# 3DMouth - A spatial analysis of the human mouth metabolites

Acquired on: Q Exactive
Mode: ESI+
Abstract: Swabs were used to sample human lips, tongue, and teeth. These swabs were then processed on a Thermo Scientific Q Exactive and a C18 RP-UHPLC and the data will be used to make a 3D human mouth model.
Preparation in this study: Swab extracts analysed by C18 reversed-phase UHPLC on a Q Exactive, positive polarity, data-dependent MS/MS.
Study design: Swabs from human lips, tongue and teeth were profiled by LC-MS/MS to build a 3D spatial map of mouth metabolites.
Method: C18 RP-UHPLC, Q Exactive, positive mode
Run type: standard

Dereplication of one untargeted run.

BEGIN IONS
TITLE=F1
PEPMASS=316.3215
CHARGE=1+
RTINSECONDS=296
81.0704 22 C6H9+
83.0861 30 C6H11+
93.0703 8
95.0859 23 C7H11+
97.1015 17
107.0858 10
109.1015 19
111.1171 7
113.0599 14
114.1279 177 C7H16N+
115.1313 16
116.1435 23 C7H18N+
118.0865 8
121.1011 11
123.1170 9
128.1434 382 C8H18N+ (C11H24O2 lost)
129.1468 44
133.1012 8
135.1165 10
198.2215 524 C13H28N+ (C6H14O2 lost)
199.2248 89
214.2163 7
269.3026 20
270.3064 10
280.3003 8
298.3099 76 C19H40NO+ (H2O lost)
299.3137 23
316.3205 999 C19H42NO2+ (precursor)
END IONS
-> Tentative composition C19H42NO2+.

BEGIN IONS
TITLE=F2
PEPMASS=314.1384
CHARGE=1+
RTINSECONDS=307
184.1116 11
212.1067 27
268.0963 999 C16H14NO3+ (C2H6O lost)
269.0995 215
270.1023 18
286.1068 410 C16H16NO4+ (C2H4 lost)
287.1100 87
314.1375 11 C18H20NO4+ (precursor)
END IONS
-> [M+H]+ of C18H19NO4: Coumarin 314, CCOC(=O)c1cc2cc3c4c(c2oc1=O)CCCN4CCC3. Class: Coumarins and derivatives.
Candidates for C18H19NO4 [M+H]+, with the chance of each: 94% Coumarin 314, CCOC(=O)c1cc2cc3c4c(c2oc1=O)CCCN4CCC3 | 6% other

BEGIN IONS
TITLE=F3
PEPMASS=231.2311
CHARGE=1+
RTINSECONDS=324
75.0447 12
81.0704 37
83.0860 999 C6H11+ (C8H20O2 lost)
84.0893 77
85.1016 68 C6H13+ (C8H18O2 lost)
95.0859 21
97.1015 931 C7H13+ (C7H18O2 lost)
98.1048 90
111.1170 376 C8H15+ (C6H16O2 lost)
112.1202 43
125.1325 67 C9H17+ (C5H14O2 lost)
129.0547 14
END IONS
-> Likely formula C14H30O2 ([M+H]+, ion C14H31O2+).

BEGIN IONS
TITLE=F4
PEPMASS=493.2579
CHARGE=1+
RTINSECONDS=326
95.0495 21
107.0494 144 C7H7O+
108.0528 10
135.0803 999 C9H11O+
136.0836 109
147.0802 16
161.0959 15
173.0959 83 C12H13O+
174.0993 13
191.1063 25
209.1169 224 C12H17O3+
210.1203 36
325.1791 79 C21H25O3+ (C9H12O3 lost)
326.1827 22
447.3460 14
493.2573 49 C30H37O6+ (precursor)
END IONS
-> Likely formula C30H36O6 ([M+H]+, ion C30H37O6+). Class: Benzene and substituted derivatives.
Candidates for C30H36O6 [M+H]+, with the chance of each: 18% C=C(C)c1ccc(OCC(O)COc2ccc(C(C)(C)c3ccc(OCC(O)CO)cc3)cc2)cc1 (in silico) | 82% other

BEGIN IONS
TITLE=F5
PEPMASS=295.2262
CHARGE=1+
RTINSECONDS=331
79.0547 241 C6H7+
81.0704 895 C6H9+
83.0860 797 C6H11+
85.0652 203
93.0702 458 C7H9+
95.0859 999 C7H11+
97.0651 362 C6H9O+ (C12H22O2 lost)
97.1015 323 C7H13+ (C11H18O3 lost)
99.0808 246 C6H11O+ (C12H20O2 lost)
107.0857 434 C8H11+ (C10H20O3 lost)
109.1014 559 C8H13+ (C10H18O3 lost)
111.0806 378 C7H11O+ (C11H20O2 lost)
113.0975 199
119.0856 237 C9H11+ (C9H20O3 lost)
121.1012 526 C9H13+ (C9H18O3 lost)
123.1168 277
133.1011 310 C10H13+ (C8H18O3 lost)
135.1167 490 C10H15+ (C8H16O3 lost)
137.1323 202
147.1166 252 C11H15+ (C7H16O3 lost)
149.1322 262 C11H17+ (C7H14O3 lost)
161.1322 235 C12H17+ (C6H14O3 lost)
165.1272 427 C11H17O+ (C7H14O2 lost)
175.0964 345
277.2155 741 C18H29O2+ (H2O lost)
278.2190 182
279.2312 786
295.2248 751 C18H31O3+ (precursor)
END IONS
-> Level 3: C18H30O3 | [M+H]+ | FA 18:3;O or isomer.

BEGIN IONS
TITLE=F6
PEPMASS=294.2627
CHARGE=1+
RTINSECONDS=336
81.0704 58 C6H9+
83.0860 44 C6H11+
85.1016 216 C6H13+
89.0601 999
90.0634 54
93.0702 37
95.0859 67 C7H11+ (C8H25NO4 lost)
97.0652 29
97.1016 31
99.0808 21
107.0705 70 C4H11O3+ (C11H25NO lost)
107.0857 32
109.1014 49 C8H13+ (C7H23NO4 lost)
121.1011 34
123.1168 23
133.0858 295
134.0892 24
135.1168 27
143.0701 38
147.1167 21
149.1322 21
151.0963 696 C6H15O4+ (C9H21N lost)
152.0996 53
179.1427 20
215.2001 22
277.2139 35
277.2371 197 C15H33O4+ (NH3 lost)
278.2417 41
END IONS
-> Likely formula C15H32O4 ([M+NH4]+, ion C15H36NO4+).
Candidates for C15H32O4 [M+NH4]+, with the chance of each: 45% 2-[2-(2-nonoxyethoxy)ethoxy]ethanol, CCCCCCCCCOCCOCCOCCO | 4% 2-[2-[2-(7-methyloctoxy)ethoxy]ethoxy]ethanol, CC(C)CCCCCCOCCOCCOCCO | 51% other

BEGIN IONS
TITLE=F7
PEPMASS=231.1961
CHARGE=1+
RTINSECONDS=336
81.0704 60 C6H9+ (C7H18O3 lost)
82.0738 26
83.0860 569 C6H11+ (C7H16O3 lost)
84.0893 45
85.0653 35
85.1017 232 C6H13+ (C7H14O3 lost)
86.0686 12
89.0602 302
93.0703 16
95.0859 69 C7H11+ (C6H16O3 lost)
96.0893 37
97.1015 999 C7H13+ (C6H14O3 lost)
98.1048 110
99.0808 15
107.0705 170 C4H11O3+ (C9H16 lost)
109.1013 50 C8H13+ (C5H14O3 lost)
110.1048 25
111.1170 505 C8H15+ (C5H12O3 lost)
112.1203 54
119.0858 20
121.1012 19
123.1167 21
124.1201 15
125.1325 40
133.1014 15
135.1169 18
171.0653 12
217.1586 21
END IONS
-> Likely formula C13H26O3 ([M+H]+, ion C13H27O3+).
Candidates for C13H26O3 [M+H]+, with the chance of each: 10% 2-hydroxydodecyl formate, CCCCCCCCCCC(O)COC=O | 3% Tridecanoic acid, 2-hydroxy-, (2R)-, CCCCCCCCCCCC(O)C(=O)O | 87% other

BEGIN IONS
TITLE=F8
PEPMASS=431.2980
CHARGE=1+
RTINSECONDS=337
81.0712 6
83.0496 7 C5H7O+
95.0867 6
107.0858 15 C8H11+
111.0442 15 C6H7O2+
119.0856 114 C9H11+
120.0890 11
129.0548 8 C6H9O3+
135.0804 41 C9H11O+
155.0700 64 C8H11O3+
173.0808 15 C8H13O4+
185.1196 5
217.1064 10 C10H17O5+
349.1199 5
389.1818 7
405.1608 11
431.2974 999 C21H44NaO7+ (precursor)
END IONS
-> Likely formula C21H44O7 ([M+Na]+, ion C21H44NaO7+). Class: Organooxygen compounds. This ion alone may not settle the call.

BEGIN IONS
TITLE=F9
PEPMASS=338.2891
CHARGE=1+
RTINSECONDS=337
81.0704 17
83.0860 22
85.1016 183 C6H13+
86.1050 14
89.0601 999
90.0634 51
95.0859 23
97.0653 12
107.0705 77 C4H11O3+
109.1014 17
111.0443 16
111.0806 14
121.1010 14
127.1481 18
133.0859 439
134.0892 35
135.1166 12
151.0963 62 C6H15O4+ (C11H25NO lost)
171.1741 18
177.1119 94
195.1225 450 C8H19O5+ (C9H21N lost)
196.1259 49
215.2001 44
297.1730 13
303.2311 35
315.1828 16
321.2636 319 C17H37O5+ (NH3 lost)
322.2669 83
END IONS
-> Likely formula C17H36O5 ([M+NH4]+, ion C17H40NO5+). Class: Organooxygen compounds.
Candidates for C17H36O5 [M+NH4]+, with the chance of each: 34% 2-[2-[2-(2-nonoxyethoxy)ethoxy]ethoxy]ethanol, CCCCCCCCCOCCOCCOCCOCCO | 6% 2-[2-[2-[2-(7-methyloctoxy)ethoxy]ethoxy]ethoxy]ethanol, CC(C)CCCCCCOCCOCCOCCOCCO | 60% other

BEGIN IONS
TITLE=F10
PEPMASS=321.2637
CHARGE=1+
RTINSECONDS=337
81.0705 14
83.0860 18
85.1017 201 C6H13+
86.1050 15
87.0446 15
89.0602 999
90.0634 53
95.0860 17
107.0705 56 C4H11O3+
109.1014 16
121.1014 12
123.1168 11
127.1482 16
133.0859 345
134.0892 30
151.0964 49 C6H15O4+ (C11H22O lost)
155.0700 13
171.1742 12
173.0810 15
177.1120 54
195.1226 182 C8H19O5+ (C9H18 lost)
196.1259 19
215.2006 18
217.1067 23
299.1528 26
303.2305 14
317.1623 17
321.2641 31 C17H37O5+ (precursor)
END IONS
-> Likely formula C17H36O5 ([M+H]+, ion C17H37O5+). Class: Organooxygen compounds.
Candidates for C17H36O5 [M+H]+, with the chance of each: 49% 2-[2-[2-(2-nonoxyethoxy)ethoxy]ethoxy]ethanol, CCCCCCCCCOCCOCCOCCOCCO | 4% 2-[2-[2-[2-(7-methyloctoxy)ethoxy]ethoxy]ethoxy]ethanol, CC(C)CCCCCCOCCOCCOCCOCCO | 4% 2-[2-[2-[2-(2-methyloctoxy)ethoxy]ethoxy]ethoxy]ethanol, CCCCCCC(C)COCCOCCOCCOCCO | 4% 2-[2-[2-[2-(3-methyloctoxy)ethoxy]ethoxy]ethoxy]ethanol, CCCCCC(C)CCOCCOCCOCCOCCO | 3% 2-[2-[2-[2-(6-methyloctoxy)ethoxy]ethoxy]ethoxy]ethanol, CCC(C)CCCCCOCCOCCOCCOCCO | 36% other

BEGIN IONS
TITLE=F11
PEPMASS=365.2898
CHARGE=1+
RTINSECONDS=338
83.0861 16
85.1017 190 C6H13+
86.1051 13
87.0446 17
89.0602 999 C4H9O2+
90.0634 49
95.0859 11
107.0704 21
109.1012 12
117.0912 14
127.1482 15
133.0859 408 C6H13O3+
134.0893 32
151.0963 32
171.1377 12
171.1740 16
177.1119 57 C8H17O4+ (C11H24O2 lost)
195.1222 22
215.2001 18
239.1485 71 C10H23O6+ (C9H18 lost)
240.1520 12
END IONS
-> Likely formula C19H40O6 ([M+H]+, ion C19H41O6+). Class: Organooxygen compounds.
Candidates for C19H40O6 [M+H]+, with the chance of each: 44% 3,6,9,12,15-Pentaoxatetracosan-1-ol, CCCCCCCCCOCCOCCOCCOCCOCCO | 6% CCCCCC(C)CCOCCOCCOCCOCCOCCO | 4% CCCCCCC(C)COCCOCCOCCOCCOCCO | 4% CC(C)CCCCCCOCCOCCOCCOCCOCCO | 3% CCC(C)CCCCCOCCOCCOCCOCCOCCO | 39% other

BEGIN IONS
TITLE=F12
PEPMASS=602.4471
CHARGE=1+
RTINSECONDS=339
85.1017 196 C6H13+
87.0446 77 C4H7O2+
89.0602 999 C4H9O2+
90.0634 46
107.0707 19 C4H11O3+
117.0912 87 C6H13O2+
127.1481 41 C9H19+
131.0703 30 C6H11O3+
133.0859 547 C6H13O3+
134.0893 39
135.1016 14 C6H15O3+
161.1170 17 C8H17O3+
171.1742 45 C11H23O+
175.0964 15 C8H15O4+
177.1120 174 C8H17O4+
178.1153 17
215.2004 92 C13H27O2+
216.2042 15
221.1378 33 C10H21O5+
259.2265 45 C15H31O3+
270.3151 19
298.3468 33
359.2167 16
447.3467 33
459.2791 16
585.4204 38 C29H61O11+ (NH3 lost)
586.4239 21
602.4478 22 C29H64NO11+ (precursor)
END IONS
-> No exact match. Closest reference: Polidocanol, CCCCCCCCCCCCOCCOCCOCCOCCOCCOCCOCCOCCOCCO ([M+NH4]+ 600.4681), shifted by +1.9793 (+O -CH2). That gives C29H60O11 ([M+NH4]+). Treat the relationship as a lead only.

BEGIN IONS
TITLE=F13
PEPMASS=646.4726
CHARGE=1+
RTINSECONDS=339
83.0861 12 C6H11+
85.1017 195 C6H13+
86.1051 13
87.0446 91 C4H7O2+
89.0602 999 C4H9O2+
90.0634 45
107.0706 23 C4H11O3+
117.0912 91 C6H13O2+
127.1482 36 C9H19+
131.0704 27 C6H11O3+
133.0859 531 C6H13O3+
134.0892 39
135.1012 12 C6H15O3+
161.1171 23 C8H17O3+
171.1742 40
175.0965 18 C8H15O4+
177.1120 173 C8H17O4+
178.1150 16
215.2003 77 C13H27O2+
216.2038 13
221.1382 29 C10H21O5+
259.2264 47 C15H31O3+
283.1750 12 C12H27O7+
447.3471 35
448.3484 11
629.4466 26 C31H65O12+ (NH3 lost)
630.4503 14
646.4738 19 C31H68NO12+ (precursor)
END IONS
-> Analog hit: Polidocanol | CCCCCCCCCCCCOCCOCCOCCOCCOCCOCCOCCOCCOCCO | [M+NH4]+ | delta +46.0055 | +CH2O2. Ion C31H68NO12+, neutral C31H64O12. The scaffold is a hypothesis.

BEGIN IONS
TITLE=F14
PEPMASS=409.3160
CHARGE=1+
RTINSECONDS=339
83.0861 18
85.1017 193 C6H13+
86.1050 11
87.0446 27
89.0602 999 C4H9O2+
90.0635 50
107.0705 29
117.0912 26
127.1482 23
133.0859 398 C6H13O3+
134.0892 31
151.0965 12
171.1742 21
177.1120 87 C8H17O4+
195.1226 18
215.2005 30
239.1485 16
243.0676 13
259.0626 26
283.1749 37
369.1711 18
409.3216 14
END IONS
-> Likely formula C21H44O7 ([M+H]+, ion C21H45O7+).
Candidates for C21H44O7 [M+H]+, with the chance of each: 49% CCCCCCCCCOCCOCCOCCOCCOCCOCCO | 51% other

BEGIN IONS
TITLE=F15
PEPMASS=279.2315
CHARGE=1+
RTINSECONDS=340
79.0548 178 C6H7+
81.0704 910 C6H9+ (C12H22O2 lost)
83.0861 199 C6H11+ (C12H20O2 lost)
85.1017 756 C6H13+ (C12H18O2 lost)
91.0546 200 C7H7+ (C11H24O2 lost)
93.0703 270 C7H9+ (C11H22O2 lost)
95.0859 999 C7H11+ (C11H20O2 lost)
97.0652 115 C6H9O+ (C12H22O lost)
97.1016 153 C7H13+ (C11H18O2 lost)
107.0858 242 C8H11+ (C10H20O2 lost)
109.1014 592 C8H13+ (C10H18O2 lost)
113.0963 777 C7H13O+ (C11H18O lost)
119.0856 131 C9H11+ (C9H20O2 lost)
121.1013 269 C9H13+ (C9H18O2 lost)
123.1169 250
127.1118 216 C8H15O+ (C10H16O lost)
133.1012 477 C10H13+ (C8H18O2 lost)
135.1168 304 C10H15+ (C8H16O2 lost)
137.1324 148 C10H17+ (C8H14O2 lost)
147.1168 106 C11H15+ (C7H16O2 lost)
149.1324 217 C11H17+ (C7H14O2 lost)
151.1116 112 C10H15O+ (C8H16O lost)
153.1272 141 C10H17O+ (C8H14O lost)
159.1167 109
167.1430 106 C11H19O+ (C7H12O lost)
243.2108 101 C18H27+ (2 H2O lost)
261.2207 183 C18H29O+ (H2O lost)
279.2314 981 C18H31O2+ (precursor)
END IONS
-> The ion is C18H31O2+.

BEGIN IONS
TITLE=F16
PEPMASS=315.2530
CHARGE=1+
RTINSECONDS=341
79.0548 125 C6H7+
81.0704 811 C6H9+
83.0861 270 C6H11+
85.0653 142 C5H9O+
85.1017 527 C6H13+
91.0547 140 C7H7+
93.0703 275 C7H9+
95.0859 800 C7H11+
97.1015 151 C7H13+
107.0858 251 C8H11+
109.1014 604 C8H13+
113.0963 614 C7H13O+
119.0857 128 C9H11+ (C9H24O4 lost)
121.1013 251 C9H13+ (C9H22O4 lost)
123.1169 224
127.1118 364 C8H15O+ (C10H20O3 lost)
133.1011 360 C10H13+ (C8H22O4 lost)
135.1168 422 C10H15+ (C8H20O4 lost)
137.1324 108 C10H17+ (C8H18O4 lost)
147.1167 155 C11H15+ (C7H20O4 lost)
149.1323 254 C11H17+ (C7H18O4 lost)
153.1273 183 C10H17O+ (C8H18O3 lost)
173.1172 120 C9H17O3+ (C9H18O lost)
243.2105 129 C18H27+ (H8O4 lost)
261.2210 199 C18H29O+ (3 H2O lost)
271.2053 109
279.2315 999 C18H31O2+ (2 H2O lost)
280.2348 259
END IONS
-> Likely formula C18H34O4 ([M+H]+, ion C18H35O4+).
Candidates for C18H34O4 [M+H]+, with the chance of each: 10% 18-hydroxy-(9,10)-epoxy-octadecanoate, O=C(O)CCCCCCCC1OC1CCCCCCCCO | 90% other

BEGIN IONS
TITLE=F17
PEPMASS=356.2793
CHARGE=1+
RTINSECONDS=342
81.0704 329 C6H9+
83.0860 57 C6H11+
85.1017 89 C6H13+
93.0702 59 C7H9+
95.0859 372 C7H11+
107.0858 54 C8H11+
109.1014 337 C8H13+
113.0963 141 C7H13O+
114.1279 79 C7H16N+
121.1013 83 C9H13+
123.1169 149
133.1010 89 C10H13+
135.1168 59 C10H15+
149.1324 83 C11H17+
151.1116 59 C10H15O+
168.1380 571 C10H18NO+ (C10H20O3 lost)
169.1414 75
186.1487 619 C10H20NO2+ (C10H18O2 lost)
187.1514 88
210.1486 338 C12H20NO2+ (C8H18O2 lost)
261.2208 117 C18H29O+ (C2H9NO3 lost)
278.2478 101 C18H32NO+ (C2H6O3 lost)
279.2306 301
280.2344 89
296.2580 422 C18H34NO2+ (C2H4O2 lost)
297.2643 90
338.2698 118 C20H36NO3+ (H2O lost)
356.2791 999 C20H38NO4+ (precursor)
END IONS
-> The ion is C20H38NO4+.

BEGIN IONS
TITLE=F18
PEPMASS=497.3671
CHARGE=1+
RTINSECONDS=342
83.0862 17
85.1017 201 C6H13+
86.1050 13
87.0445 50 C4H7O2+
89.0602 999 C4H9O2+
90.0635 53
107.0706 28
117.0912 55 C6H13O2+
127.1482 26
133.0859 413 C6H13O3+
134.0892 32
171.1739 24
177.1120 92 C8H17O4+
215.2003 31
221.1375 11
259.2267 11
447.3465 39
448.3481 13
END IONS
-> Likely formula C25H52O9 ([M+H]+, ion C25H53O9+). Class: Organooxygen compounds.
Candidates for C25H52O9 [M+H]+, with the chance of each: 30% CCCCCCCCCOCCOCCOCCOCCOCCOCCOCCOCCO | 3% CC(C)CCCCCCOCCOCCOCCOCCOCCOCCOCCOCCO (in silico) | 67% other

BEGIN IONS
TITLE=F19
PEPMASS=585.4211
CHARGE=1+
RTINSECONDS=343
83.0861 20
85.1017 189 C6H13+
86.1058 12
87.0445 76 C4H7O2+
89.0602 999 C4H9O2+
90.0636 44
107.0706 20
117.0912 72 C6H13O2+
127.1482 23
131.0719 20
133.0859 438 C6H13O3+
134.0892 32
171.1741 31
175.0986 12
177.1120 104 C8H17O4+
215.2040 25
270.3199 29
271.3233 14
359.2209 10
447.3463 46
448.3585 15
END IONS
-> Likely formula C29H60O11 ([M+H]+, ion C29H61O11+). Class: Organooxygen compounds.
Candidates for C29H60O11 [M+H]+, with the chance of each: 49% CCCCCCCCCOCCOCCOCCOCCOCCOCCOCCOCCOCCOCCO | 51% other

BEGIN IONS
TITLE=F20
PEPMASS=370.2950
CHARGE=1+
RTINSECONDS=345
81.0703 47 C6H9+
83.0860 33
93.0702 20
95.0859 45 C7H11+
97.1015 18
107.0857 25
109.1014 30
112.1122 17
121.1013 22
123.1168 15
124.1121 21
126.1278 27
135.1169 21
137.1323 14
149.1323 17
166.1588 135 C11H20N+
167.1623 22
180.1743 86 C12H22N+ (C9H18O4 lost)
212.1642 39
226.1797 38
236.2367 35
262.2536 15
278.2838 999 C19H36N+ (C2H4O4 lost)
279.2871 248
280.2893 15
324.2892 631 C20H38NO2+ (CH2O2 lost)
325.2928 174
370.2950 275 C21H40NO4+ (precursor)
END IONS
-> The ion is C21H40NO4+. Class: Carboxylic acids and derivatives.
